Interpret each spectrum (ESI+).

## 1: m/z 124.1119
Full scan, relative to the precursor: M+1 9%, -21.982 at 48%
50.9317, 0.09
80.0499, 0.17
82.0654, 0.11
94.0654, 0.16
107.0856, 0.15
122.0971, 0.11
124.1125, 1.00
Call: Ion formula C8H14N+; adduct and structure open. tR 313 s. Energy setting: 53.
Peak assignments: 80.0499: C5H6N+ (C3H8 lost); 82.0654: C5H8N+ (C3H6 lost); 94.0654: C6H8N+ (C2H6 lost); 107.0856: C8H11+ (NH3 lost); 124.1125: C8H14N+ precursor

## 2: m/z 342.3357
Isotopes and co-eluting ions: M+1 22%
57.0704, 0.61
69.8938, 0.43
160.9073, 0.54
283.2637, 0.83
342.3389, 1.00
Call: Ion formula C21H44NO2+; adduct and structure open. tR 316 s. Energy setting: 53.
Structure candidates for C21H44NO2 [M]+, most likely first: 24% hexadecanoylcholine, CCCCCCCCCCCCCCCC(=O)OCC[N+](C)(C)C; 76% something else
Peak assignments: 57.0704: C4H9+; 283.2637: C18H35O2+ (C3H9N lost); 342.3389: C21H44NO2+ precursor

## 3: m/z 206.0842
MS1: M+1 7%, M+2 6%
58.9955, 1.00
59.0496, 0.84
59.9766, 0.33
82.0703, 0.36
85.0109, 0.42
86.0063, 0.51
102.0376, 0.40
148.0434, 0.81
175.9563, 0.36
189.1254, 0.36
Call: Ion formula probably C8H16NO3S+. tR 312 s. Energy setting: 53.
Peak assignments: 58.9955: C2H3S+ (C6H13NO3 lost); 59.0496: C3H7O+ (C5H9NO2S lost); 85.0109: C4H5S+ (C4H11NO3 lost); 86.0063: C3H4NS+ (C5H12O3 lost); 102.0376: C4H8NS+ (C4H8O3 lost); 148.0434: C5H10NO2S+ (C3H6O lost)

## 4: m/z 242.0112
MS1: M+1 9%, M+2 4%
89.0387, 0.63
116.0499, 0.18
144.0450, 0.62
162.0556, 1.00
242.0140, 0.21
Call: Ion C9H8NO5S+, likely [M+H]+ of C9H7NO5S; structure open. tR 329 s. Energy setting: 53.
Structure candidates for C9H7NO5S [M+H]+, most likely first: 7% 2,8-Quinolinediol 2-sulfate, O=S(=O)(O)Oc1ccc2cccc(O)c2n1; 4% O=S(=O)(O)Oc1cc(O)c2ccccc2n1 (in silico); 89% something else
Peak assignments: 89.0387: C7H5+ (C2H3NO5S lost); 116.0499: C8H6N+ (CH2O5S lost); 144.0450: C9H6NO+ (H2O4S lost); 162.0556: C9H8NO2+ (SO3 lost); 242.0140: C9H8NO5S+ precursor

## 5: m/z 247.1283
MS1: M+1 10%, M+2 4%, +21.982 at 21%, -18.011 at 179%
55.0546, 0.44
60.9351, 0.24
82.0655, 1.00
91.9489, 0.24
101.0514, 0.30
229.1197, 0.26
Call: Ion C10H19N2O5+, likely [M+H]+ of C10H18N2O5; structure open. Class: Carboxylic acids and derivatives. tR 329 s. Energy setting: 53.
Peak assignments: 55.0546: C4H7+ (C6H12N2O5 lost); 82.0655: C5H8N+ (C5H11NO5 lost); 229.1197: C10H17N2O4+ (H2O lost)

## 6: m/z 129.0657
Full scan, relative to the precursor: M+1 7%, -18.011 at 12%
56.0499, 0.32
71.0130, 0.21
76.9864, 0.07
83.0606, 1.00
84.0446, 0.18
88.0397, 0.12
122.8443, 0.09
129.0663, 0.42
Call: Ion C5H9N2O2+, likely [M+H]+ of C5H8N2O2; structure open. Class: Carboxylic acids and derivatives. tR 313 s. Energy setting: 53.
Structure candidates for C5H8N2O2 [M+H]+, most likely first: 8% 1,2,5,6-tetrahydropyrimidine-6-carboxylic acid, O=C(O)C1CC=NCN1; 6% 2-methyl-4,5-dihydro-1H-imidazole-5-carboxylic acid, CC1=NCC(C(=O)O)N1; 86% something else
Peak assignments: 56.0499: C3H6N+ (C2H3NO2 lost); 71.0130: C3H3O2+ (C2H6N2 lost); 83.0606: C4H7N2+ (CH2O2 lost); 84.0446: C4H6NO+ (CH3NO lost); 88.0397: C3H6NO2+ (C2H3N lost); 129.0663: C5H9N2O2+ precursor

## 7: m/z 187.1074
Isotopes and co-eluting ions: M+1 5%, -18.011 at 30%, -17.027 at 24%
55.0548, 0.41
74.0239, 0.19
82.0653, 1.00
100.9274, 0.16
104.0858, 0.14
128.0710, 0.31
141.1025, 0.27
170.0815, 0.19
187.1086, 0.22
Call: Ion formula C8H15N2O3+; adduct and structure open. Class: Carboxylic acids and derivatives. tR 316 s. Energy setting: 53.
Peak assignments: 55.0548: C4H7+ (C4H8N2O3 lost); 74.0239: C2H4NO2+ (C6H11NO lost); 82.0653: C5H8N+ (C3H7NO3 lost); 128.0710: C6H10NO2+ (C2H5NO lost); 141.1025: C7H13N2O+ (CH2O2 lost); 170.0815: C8H12NO3+ (NH3 lost); 187.1086: C8H15N2O3+ precursor

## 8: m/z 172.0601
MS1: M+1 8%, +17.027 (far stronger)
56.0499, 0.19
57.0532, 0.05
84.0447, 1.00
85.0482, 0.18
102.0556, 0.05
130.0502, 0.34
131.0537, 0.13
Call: Ion formula C7H10NO4+; adduct and structure open. tR 312 s. Energy setting: 53.
Peak assignments: 56.0499: C3H6N+ (C4H4O4 lost); 84.0447: C4H6NO+ (C3H4O3 lost); 102.0556: C4H8NO2+ (C3H2O2 lost); 130.0502: C5H8NO3+ (C2H2O lost)

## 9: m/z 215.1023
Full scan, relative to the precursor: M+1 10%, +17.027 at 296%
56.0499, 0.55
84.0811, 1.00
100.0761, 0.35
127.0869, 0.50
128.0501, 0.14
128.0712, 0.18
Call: Ion formula C9H15N2O4+; adduct and structure open. Class: Carboxylic acids and derivatives. tR 329 s. Energy setting: 53.
Peak assignments: 56.0499: C3H6N+ (C6H9NO4 lost); 84.0811: C5H10N+ (C4H5NO4 lost); 100.0761: C5H10NO+ (C4H5NO3 lost); 127.0869: C6H11N2O+ (C3H4O3 lost); 128.0712: C6H10NO2+ (C3H5NO2 lost)

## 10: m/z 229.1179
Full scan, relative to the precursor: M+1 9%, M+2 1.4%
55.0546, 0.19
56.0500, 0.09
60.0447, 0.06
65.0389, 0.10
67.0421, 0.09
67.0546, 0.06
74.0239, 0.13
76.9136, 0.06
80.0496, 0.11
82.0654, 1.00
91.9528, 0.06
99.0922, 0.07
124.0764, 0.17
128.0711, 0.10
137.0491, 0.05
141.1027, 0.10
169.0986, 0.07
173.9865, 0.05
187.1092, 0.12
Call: Ion formula C10H17N2O4+; adduct and structure open. Class: Carboxylic acids and derivatives. tR 329 s. Energy setting: 53.
Peak assignments: 55.0546: C4H7+ (C6H10N2O4 lost); 56.0500: C3H6N+ (C7H11NO4 lost); 60.0447: C2H6NO+ (C8H11NO3 lost); 65.0389: C5H5+ (C5H12N2O4 lost); 67.0546: C5H7+ (C5H10N2O4 lost); 74.0239: C2H4NO2+ (C8H13NO2 lost); 80.0496: C5H6N+ (C5H11NO4 lost); 82.0654: C5H8N+ (C5H9NO4 lost); 99.0922: C5H11N2+ (C5H6O4 lost); 124.0764: C7H10NO+ (C3H7NO3 lost); 128.0711: C6H10NO2+ (C4H7NO2 lost); 141.1027: C7H13N2O+ (C3H4O3 lost); 169.0986: C8H13N2O2+ (C2H4O2 lost); 187.1092: C8H15N2O3+ (C2H2O lost)

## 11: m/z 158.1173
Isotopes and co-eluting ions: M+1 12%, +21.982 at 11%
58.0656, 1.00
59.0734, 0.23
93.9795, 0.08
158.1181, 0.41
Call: Ion formula C8H16NO2+; adduct and structure open. tR 323 s. Energy setting: 53.
Peak assignments: 58.0656: C3H8N+ (C5H8O2 lost); 158.1181: C8H16NO2+ precursor

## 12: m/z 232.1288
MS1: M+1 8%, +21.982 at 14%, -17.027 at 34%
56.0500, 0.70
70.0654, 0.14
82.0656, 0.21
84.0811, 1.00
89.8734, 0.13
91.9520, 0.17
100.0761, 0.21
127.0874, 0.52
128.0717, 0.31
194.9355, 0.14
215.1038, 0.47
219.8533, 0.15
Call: Ion C9H18N3O4+, likely [M+H]+ of C9H17N3O4; structure open. Class: Carboxylic acids and derivatives. tR 322 s. Energy setting: 53.
Structure candidates for C9H17N3O4 [M+H]+, most likely first: 48% N-acetylhomocitrulline, CC(=O)NC(CCCCNC(N)=O)C(=O)O; 52% something else
Peak assignments: 56.0500: C3H6N+ (C6H12N2O4 lost); 70.0654: C4H8N+ (C5H10N2O4 lost); 82.0656: C5H8N+ (C4H10N2O4 lost); 84.0811: C5H10N+ (C4H8N2O4 lost); 100.0761: C5H10NO+ (C4H8N2O3 lost); 127.0874: C6H11N2O+ (C3H7NO3 lost); 128.0717: C6H10NO2+ (C3H8N2O2 lost); 215.1038: C9H15N2O4+ (NH3 lost)

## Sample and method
Source: Rattus norvegicus
Acquired on: Thermo Q Exactive Orbitrap
Study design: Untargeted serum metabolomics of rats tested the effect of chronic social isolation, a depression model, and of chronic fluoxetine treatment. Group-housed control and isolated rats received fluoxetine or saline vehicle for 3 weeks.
Dose: 15 mg/kg/day
Treatment: fluoxetine
Time: 3 weeks treatment
Material: serum
Health: control (group housed)
Data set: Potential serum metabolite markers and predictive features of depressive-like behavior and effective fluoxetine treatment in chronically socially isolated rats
